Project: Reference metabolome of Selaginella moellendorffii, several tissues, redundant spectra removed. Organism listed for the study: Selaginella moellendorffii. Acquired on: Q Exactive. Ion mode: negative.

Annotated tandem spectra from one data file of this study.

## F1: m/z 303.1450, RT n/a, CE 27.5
s [>30%]: 59.0138 [C2H3O2-] 303.1449 [precursor]
m [5-30%]: 83.0502 [C5H7O-] 87.0086 [C3H3O3-] 99.0449 [C5H7O2-] 159.0662 [C7H11O4-] 165.0917 [C10H13O2-] 243.1239 [C12H19O5-] 285.1343 [C14H21O6-]
w [<5%]: 73.0294 75.0088 110.0248 111.0281 141.0560 163.1131 [C11H15O-] 205.1241 223.1336 [C13H19O3-] 225.1129 [C12H17O4-]
Result: The ion is C14H23O7-. (p = 1.00)

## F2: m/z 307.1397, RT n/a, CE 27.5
s [>30%]: 59.0137 [C2H3O2-]
m [5-30%]: 71.0138 [C3H3O2-] 73.0293 [C3H5O2-] 85.0294 [C4H5O2-] 89.0244 [C3H5O3-] 101.0242 [C4H5O3-] 113.0242 [C5H5O3-] 161.0452 [C6H9O5-] 265.1291 [C11H21O7-]
w [<5%]: 83.0136 135.0452 [C8H7O2-] 307.1372 [precursor]
Result: Likely formula C13H24O8 ([M-H]-, ion C13H23O8-). Likely class: Fatty Acyls. (p = 0.99)

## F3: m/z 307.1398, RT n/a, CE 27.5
s [>30%]: 59.0138 [C2H3O2-]
m [5-30%]: 101.0242 [C4H5O3-] 135.0450 [C8H7O2-] 265.1300 [C11H21O7-]
w [<5%]: 71.0138 [C3H3O2-] 73.0293 [C3H5O2-] 113.0241
Result: Likely formula C13H24O8 ([M-H]-, ion C13H23O8-). (p = 0.98)

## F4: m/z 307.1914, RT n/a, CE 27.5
s [>30%]: 209.1187 [C12H17O3-] 245.1912 [C17H25O-] 289.1813 [C18H25O3-] 307.1916 [precursor]
m [5-30%]: 59.0136 [C2H3O2-] 83.0140 [C4H3O2-] 83.0500 [C5H7O-] 97.0657 [C6H9O-] 123.0449 [C7H7O2-] 125.0968 [C8H13O-] 137.0964 163.1126 [C11H15O-] 181.1228 [C11H17O2-] 185.1176 191.1442 [C13H19O-] 207.1012 263.2025 [C17H27O2-] 290.6993
Result: The ion is C18H27O4-. (p = 1.00)

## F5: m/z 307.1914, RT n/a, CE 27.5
s [>30%]: 181.1237 [C11H17O2-] 209.1181 [C12H17O3-] 289.1813 [C18H25O3-] 307.1908 [precursor]
m [5-30%]: 57.0344 [C3H5O-] 59.0136 [C2H3O2-] 71.0137 [C3H3O2-] 83.0502 [C5H7O-] 97.0656 [C6H9O-] 111.0814 [C7H11O-] 151.1126 [C10H15O-] 155.1069 165.1280 [C11H17O-] 179.1078 [C11H15O2-] 191.1080 [C12H15O2-] 197.1187 [C11H17O3-] 245.1906 [C17H25O-] 263.2005
Result: The ion is C18H27O4-. (p = 1.00)
